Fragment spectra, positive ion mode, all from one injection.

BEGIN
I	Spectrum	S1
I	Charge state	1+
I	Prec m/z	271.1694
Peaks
(81.0700 11) [C6H9+], (119.0856 15) [C9H11+], (121.0648 20) [C8H9O+]
(133.1016 10) [C10H13+], (145.1014 13) [C11H13+], (147.0805 11) [C10H11O+]
(157.1012 14) [C12H13+], (169.1013 15) [C13H13+], (171.1170 17) [C13H15+]
(173.0963 14) [C12H13O+], (183.1164 14) [C14H15+], (185.1330 11) [C14H17+]
(187.1119 78) [C13H15O+], (211.1120 21) [C15H15O+], (211.1483 24) [C16H19+]
(213.1273 19) [C15H17O+], (225.1276 12) [C16H17O+], (225.1643 19) [C17H21+]
(229.1590 20) [C16H21O+], (253.1224 18), (253.1592 19) [C18H21O+]
(271.1698 100) [C18H23O2+ (precursor)]
END
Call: Composition C18H23O2+; not identified further. Retention 8.4 min.

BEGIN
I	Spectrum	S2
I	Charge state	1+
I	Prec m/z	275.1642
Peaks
(107.0857 10) [C8H11+], (119.0854 12) [C9H11+], (131.0858 12) [C10H11+]
(133.1013 10) [C10H13+], (145.1014 12) [C11H13+], (157.1011 16) [C12H13+]
(159.1170 12) [C12H15+], (171.1174 17) [C13H15+], (173.0964 14) [C12H13O+]
(173.1331 13) [C13H17+], (187.1119 12) [C13H15O+], (201.0910 36) [C13H13O2+]
(210.9509 31), (211.1483 19) [C16H19+], (215.1429 21) [C15H19O+]
(228.9609 12), (229.1592 26) [C16H21O+], (239.1429 26) [C17H19O+]
(257.1183 9), (257.1541 51) [C17H21O2+], (257.1901 10)
(275.1643 100) [C17H23O3+ (precursor)]
END
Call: Composition C17H23O3+; not identified further. Retention 8.4 min.

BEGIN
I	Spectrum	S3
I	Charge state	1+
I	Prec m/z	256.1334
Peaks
(84.9600 2), (132.0806 2), (158.9274 1)
(168.0809 3) [C12H10N+], (176.9387 3), (182.0965 3) [C13H12N+]
(183.1174 7) [C14H15+], (193.1011 2), (195.1045 11) [C14H13N+•]
(196.1414 3), (204.9331 3), (210.1279 47) [C15H16N+]
(228.1386 57) [C15H18NO+], (232.9286 6), (250.9383 4)
(256.1335 100) [C16H18NO2+ (precursor)]
END
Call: Ion C16H18NO2+, likely [M+H]+ of C16H17NO2; structure open. Retention 8.8 min.

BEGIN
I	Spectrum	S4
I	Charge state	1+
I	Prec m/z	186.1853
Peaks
(84.9599 17), (88.0756 2), (98.9865 3)
(102.9703 5), (116.1071 72) [C6H14NO+], (116.9971 3)
(120.9809 3), (126.0557 1), (135.0079 6)
(163.0023 9), (186.1854 100) [C11H24NO+ (precursor)]
END
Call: Ion C11H24NO+, likely [M+H]+ of C11H23NO; structure open. Retention 8.8 min.
Ranked candidates for C11H23NO [M+H]+: CCC(C)CNC(=O)C(C)C(C)C (in silico) 0.20; 3-methyl-N-(2-methylbutyl)pentanamide, CCC(C)CNC(=O)CC(C)CC 0.05; N-[(2S)-2-methylbutyl]hexanamide, CCCCCC(=O)NCC(C)CC 0.05; N-pentylhexanamide, CCCCCNC(=O)CCCCC 0.03; other 0.67

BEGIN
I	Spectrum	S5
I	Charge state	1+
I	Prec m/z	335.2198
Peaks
(89.0061 2), (109.1012 3) [C8H13+], (111.9745 2)
(123.0805 3) [C8H11O+], (135.1717 2), (176.0285 2)
(191.7688 2), (247.2036 24) [C15H28NaO+], (273.2190 5) [C17H30NaO+]
(277.1744 2), (289.2138 4) [C17H30NaO2+], (317.1745 3)
(317.2091 25) [C18H30NaO3+], (335.2195 100) [C18H32NaO4+ (precursor)]
END
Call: Ion C18H32NaO4+, likely [M+Na]+ of C18H32O4; structure open. Retention 9.7 min.

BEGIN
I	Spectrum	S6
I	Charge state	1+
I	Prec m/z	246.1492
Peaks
(94.0653 33) [C6H8N+], (111.0442 100) [C6H7O2+], (146.0603 22) [C9H8NO+]
(158.0967 9) [C11H12N+], (186.0916 21) [C12H12NO+], (204.1023 18) [C12H14NO2+]
(246.1495 18) [C15H20NO2+ (precursor)]
END
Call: Ion C15H20NO2+, likely [M+H]+ of C15H19NO2; structure open. Retention 9.7 min.

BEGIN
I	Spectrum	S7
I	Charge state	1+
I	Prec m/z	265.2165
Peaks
(81.0703 20) [C6H9+], (83.0858 19) [C6H11+], (85.0651 24) [C5H9O+]
(95.0858 70) [C7H11+], (97.0651 41) [C6H9O+], (107.0858 25) [C8H11+]
(109.1015 100) [C8H13+], (111.1167 46) [C8H15+], (119.0856 25) [C9H11+]
(121.1019 24) [C9H13+], (123.0806 60) [C8H11O+], (123.1172 25) [C9H15+]
(125.0963 29) [C8H13O+], (133.1017 16) [C10H13+], (135.0442 20)
(149.1328 40) [C11H17+], (151.1483 62) [C11H19+], (189.1641 37) [C14H21+]
(191.1068 27), (209.1180 32), (219.1746 27) [C15H23O+]
(265.2166 65) [C17H29O2+ (precursor)]
END
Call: Composition C17H29O2+; not identified further. Retention 9.7 min.

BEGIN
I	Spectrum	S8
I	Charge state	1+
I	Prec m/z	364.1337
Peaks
(91.0544 35) [C7H7+], (273.0789 100) [C18H11NO2+•], (286.0867 82) [C19H12NO2+]
(346.1231 4), (364.1338 35) [C25H18NO2+ (precursor)]
END
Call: Best ion formula, uncertain: C25H18NO2+. Retention 9.9 min.

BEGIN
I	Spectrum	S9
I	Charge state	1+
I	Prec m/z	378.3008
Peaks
(81.0701 16) [C6H9+], (91.0543 10) [C7H7+], (93.0700 84) [C7H9+]
(95.0856 18) [C7H11+], (105.0701 23) [C8H9+], (107.0858 10) [C8H11+]
(109.1015 8) [C8H13+], (119.0857 20) [C9H11+], (121.1014 8) [C9H13+]
(131.0857 21) [C10H11+], (133.1014 100) [C10H13+], (145.1014 23) [C11H13+]
(147.1170 10) [C11H15+], (151.1120 42) [C10H15O+], (157.1015 8) [C12H13+]
(159.1169 24) [C12H15+], (171.1171 11) [C13H15+], (173.1328 17) [C13H17+]
(301.2532 9), (303.2323 32), (325.2527 15) [C23H33O+]
(343.2637 40)
END
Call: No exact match. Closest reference: Androsterone, CC12CCC3C(CCC4CC(O)CCC43C)C1CCC2=O ([M+NH4]+ 308.2584), shifted by +70.0419 (+C4H6O). 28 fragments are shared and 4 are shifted. Ion C23H40NO3+, neutral C23H36O3. The formula is firmer than the structure. Retention 10.0 min.

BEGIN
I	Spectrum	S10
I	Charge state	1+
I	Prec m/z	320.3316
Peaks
(80.9481 1), (81.0702 1) [C6H9+], (86.0102 1)
(111.0812 1), (123.0813 1), (150.1279 1) [C10H16N+]
(165.7933 1), (178.1601 1) [C12H20N+], (179.1791 2) [C13H23+]
(206.1902 2) [C14H24N+], (208.2072 5) [C14H26N+], (222.2222 2) [C15H28N+]
(234.2217 3) [C16H28N+], (262.2533 12) [C18H32N+], (263.2610 2)
(276.2696 1) [C19H34N+], (279.0941 1), (290.2843 11) [C20H36N+]
(291.2923 1), (318.3155 1), (320.3318 100) [C22H42N+ (precursor)]
END
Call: Composition C22H42N+; not identified further. Retention 10.1 min.

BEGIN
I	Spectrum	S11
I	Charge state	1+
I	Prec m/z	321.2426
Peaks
(81.0702 10) [C6H9+], (93.0700 18) [C7H9+], (95.0857 20) [C7H11+]
(107.0857 51) [C8H11+], (109.1014 62) [C8H13+], (119.0859 9) [C9H11+]
(121.1014 26) [C9H13+], (123.1170 45) [C9H15+], (131.0856 9) [C10H11+]
(135.1171 17) [C10H15+], (145.1015 10) [C11H13+], (147.1171 20) [C11H15+]
(149.1328 100) [C11H17+], (159.1171 11) [C12H15+], (161.1327 11) [C12H17+]
(187.1484 14) [C14H19+], (201.1642 11) [C15H21+], (257.2271 23) [C19H29+]
(275.2367 17) [C19H31O+], (285.2217 43) [C20H29O+], (303.2324 86) [C20H31O2+]
(321.2410 38) [C20H33O3+ (precursor)]
END
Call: Composition C20H33O3+; not identified further. Likely class: Prenol lipids. Retention 10.2 min.

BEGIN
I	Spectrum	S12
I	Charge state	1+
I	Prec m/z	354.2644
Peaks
(81.0702 12) [C6H9+], (91.0545 10) [C7H7+], (93.0700 87) [C7H9+]
(95.0856 18) [C7H11+], (105.0700 26) [C8H9+], (107.0859 13) [C8H11+]
(111.0806 17) [C7H11O+], (119.0856 21) [C9H11+], (129.0911 12) [C7H13O2+]
(131.0859 30) [C10H11+], (133.1014 100) [C10H13+], (143.0861 10) [C11H11+]
(145.1014 35) [C11H13+], (151.1120 81) [C10H15O+], (159.1171 23) [C12H15+]
(171.1171 17) [C13H15+], (247.1691 15), (261.1854 21) [C17H25O2+]
(269.1906 17) [C19H25O+], (287.2010 52) [C19H27O2+], (301.2173 18) [C20H29O2+]
(319.2279 14) [C20H31O3+]
END
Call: Composition C20H36NO4+; not identified further. Retention 10.3 min.

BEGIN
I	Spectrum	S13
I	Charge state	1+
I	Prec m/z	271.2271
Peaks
(81.0702 65) [C6H9+], (83.0857 59) [C6H11+], (85.0649 59) [C5H9O+]
(93.0701 21) [C7H9+], (95.0856 73) [C7H11+], (97.1012 56) [C7H13+]
(99.0804 31) [C6H11O+], (109.1013 59) [C8H13+], (111.1170 35) [C8H15+]
(119.0855 16) [C9H11+], (121.1013 30) [C9H13+], (123.1168 40) [C9H15+]
(133.1010 28) [C10H13+], (135.1168 29) [C10H15+], (137.1327 34) [C10H17+]
(147.1171 26) [C11H15+], (169.0497 45), (207.2110 18) [C15H27+]
(217.1953 36) [C16H25+], (225.2213 20) [C15H29O+], (235.2050 23) [C16H27O+]
(271.2269 100) [C16H31O3+ (precursor)]
END
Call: Ion C16H31O3+, likely [M+H]+ of C16H30O3; structure open. Retention 10.3 min.

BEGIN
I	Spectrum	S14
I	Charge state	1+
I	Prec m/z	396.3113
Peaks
(81.0701 39) [C6H9+], (93.0701 24) [C7H9+], (95.0856 37) [C7H11+]
(105.0700 13) [C8H9+], (107.0857 21) [C8H11+], (109.1013 20) [C8H13+]
(119.0857 13) [C9H11+], (121.1013 26) [C9H13+], (131.0857 14) [C10H11+]
(133.1013 15) [C10H13+], (135.1169 28) [C10H15+], (145.1013 16) [C11H13+]
(149.1330 13) [C11H17+], (159.1168 16) [C12H15+], (301.2533 15) [C21H33O+]
(311.2371 19) [C22H31O+], (329.2480 100) [C22H33O2+], (346.2733 20) [C22H36NO2+]
(347.2589 35) [C22H35O3+], (361.2737 40) [C23H37O3+], (379.2843 27) [C23H39O4+]
(396.3137 13) [C23H42NO4+ (precursor)]
END
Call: Composition C23H42NO4+; not identified further. Retention 10.4 min.

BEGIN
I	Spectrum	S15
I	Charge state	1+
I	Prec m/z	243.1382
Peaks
(79.0546 2), (95.0858 2), (105.0700 100) [C8H9+]
(109.1013 3), (151.0756 15) [C9H11O2+], (152.0833 4)
(165.0912 34) [C10H13O2+], (226.0808 2), (243.1388 51) [C16H19O2+ (precursor)]
END
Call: Composition C16H19O2+; not identified further. Likely class: Stilbenes. Retention 10.4 min.

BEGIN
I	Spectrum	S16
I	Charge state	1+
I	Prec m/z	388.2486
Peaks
(150.0916 14) [C9H12NO+], (164.1072 3), (165.1150 100) [C10H15NO+•]
(176.1068 4), (181.1225 36) [C11H17O2+], (232.1704 5) [C15H22NO+]
(314.1744 2), (388.2472 8) [C23H34NO4+ (precursor)]
END
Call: Best ion formula, uncertain: C23H34NO4+. Another ion of the same compound would help confirm this. Retention 10.5 min.

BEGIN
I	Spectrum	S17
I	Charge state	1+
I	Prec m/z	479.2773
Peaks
(81.0701 13) [C6H9+], (83.0858 9) [C6H11+], (93.0702 3)
(95.0857 16) [C7H11+], (97.1014 7) [C7H13+], (98.9843 21) [H4O4P+]
(107.0859 5) [C8H11+], (109.1015 6) [C8H13+], (118.9800 3)
(121.1015 9) [C9H13+], (123.1172 4), (124.8742 4)
(127.9015 3), (135.1171 8) [C10H15+], (137.0004 4)
(149.1336 5) [C11H17+], (155.0106 44) [C3H8O5P+], (229.0486 4)
(251.2368 6) [C17H31O+], (290.2200 3), (325.2741 100) [C20H37O3+]
(461.2673 15) [C23H42O7P+]
END
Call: Composition C23H44O8P+; not identified further. Likely class: Glycerophospholipids. Retention 10.6 min.

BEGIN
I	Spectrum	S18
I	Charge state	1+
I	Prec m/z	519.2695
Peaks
(83.0856 6) [C6H11+], (95.0858 9) [C7H11+], (97.1014 5) [C7H13+]
(121.1019 5) [C9H13+], (176.9926 40) [C3H7NaO5P+], (195.0028 78) [C3H9NaO6P+]
(325.2733 45) [C20H37O3+], (427.2226 17) [C20H37NaO6P+], (501.2576 6) [C23H43NaO8P+]
(519.2694 100) [C23H45NaO9P+ (precursor)]
END
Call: Ion C23H45NaO9P+, likely [M+Na]+ of C23H45O9P; structure open. Likely class: Glycerophospholipids. Retention 10.6 min.

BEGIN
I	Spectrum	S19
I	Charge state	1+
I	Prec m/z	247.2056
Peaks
(81.0701 15) [C6H9+], (95.0856 10) [C7H11+], (107.0860 5) [C8H11+]
(109.0651 5) [C7H9O+], (109.1012 6) [C8H13+], (111.0806 55) [C7H11O+]
(119.0856 4) [C9H11+], (121.1016 6) [C9H13+], (123.1171 5) [C9H15+]
(124.0870 25), (137.0962 8) [C9H13O+], (137.1328 12) [C10H17+]
(145.1011 4) [C11H13+], (159.1171 9) [C12H15+], (165.1272 9) [C11H17O+]
(173.1334 11) [C13H17+], (177.1276 4) [C12H17O+], (187.1485 7) [C14H19+]
(191.1433 7) [C13H19O+], (205.1201 6), (229.1954 17) [C17H25+]
(247.2063 100) [C17H27O+ (precursor)]
END
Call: Ion C17H27O+, likely [M+H]+ of C17H26O; structure open. Retention 10.9 min.

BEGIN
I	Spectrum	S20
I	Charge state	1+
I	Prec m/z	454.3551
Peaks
(81.0702 11) [C6H9+], (93.0701 9) [C7H9+], (95.0859 21) [C7H11+]
(97.0649 13) [C6H9O+], (109.1015 15) [C8H13+], (119.0858 8) [C9H11+]
(125.0599 12) [C7H9O2+], (140.0376 23), (142.0332 28)
(143.0705 100) [C7H11O3+], (147.1173 11) [C11H15+], (149.1326 9) [C11H17+]
(261.1854 9), (313.2895 10) [C23H37+], (359.2953 20) [C24H39O2+]
(371.1638 10), (372.1671 61), (373.3097 42) [C25H41O2+]
(383.2949 30) [C26H39O2+], (391.3216 53) [C25H43O3+], (401.3056 38) [C26H41O3+]
(419.3165 49) [C26H43O4+]
END
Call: Ion C26H48NO5+, likely [M+NH4]+ of C26H44O5; structure open. Retention 11.0 min.

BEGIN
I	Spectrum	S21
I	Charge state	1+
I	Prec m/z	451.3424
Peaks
(81.0703 18) [C6H9+], (83.0858 12) [C6H11+], (95.0858 19) [C7H11+]
(105.0704 9) [C8H9+], (107.0494 9) [C7H7O+], (109.1012 15) [C8H13+]
(111.1170 10) [C8H15+], (119.0860 13) [C9H11+], (121.1013 12) [C9H13+]
(123.0806 11) [C8H11O+], (123.1171 17) [C9H15+], (133.1010 9) [C10H13+]
(147.0809 8) [C10H11O+], (161.1331 7) [C12H17+], (189.0907 9) [C12H13O2+]
(217.1225 8) [C14H17O2+], (273.2578 15) [C20H33+], (369.3196 8)
(373.3103 21) [C25H41O2+], (397.3108 47) [C27H41O2+], (415.3216 100) [C27H43O3+]
(433.3315 11) [C27H45O4+]
END
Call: Composition C27H47O5+; not identified further. Retention 11.1 min.

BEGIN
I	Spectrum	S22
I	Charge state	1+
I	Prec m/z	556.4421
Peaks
(85.1014 18) [C6H13+], (87.0444 6) [C4H7O2+], (89.0599 100) [C4H9O2+]
(97.1011 3), (99.1169 5) [C7H15+], (107.0706 3)
(111.1170 4) [C8H15+], (117.0910 5) [C6H13O2+], (125.0134 2)
(131.0696 2), (133.0862 48) [C6H13O3+], (176.0086 2)
(177.1121 16) [C8H17O4+], (198.8933 2), (213.2225 2)
(221.1378 3), (257.2482 6) [C16H33O2+], (283.1743 3)
(301.2753 6) [C18H37O3+], (371.2271 5) [C16H35O9+], (420.9974 2)
(539.4188 6)
END
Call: Composition C28H62NO9+; not identified further. Likely class: Organooxygen compounds. Retention 11.6 min.

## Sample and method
Source given for the study: environmental samples
Mass spectrometer: Q Exactive
Study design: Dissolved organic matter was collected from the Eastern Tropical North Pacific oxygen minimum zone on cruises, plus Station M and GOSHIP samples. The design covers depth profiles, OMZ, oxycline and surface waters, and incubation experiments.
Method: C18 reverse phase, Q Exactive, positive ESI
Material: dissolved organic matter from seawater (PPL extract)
Extract: solid phase extraction (PPL), methanol
Dataset: Lab ETNP 2017 and 2018
Keywords: DOM, marine metabolomes
MassIVE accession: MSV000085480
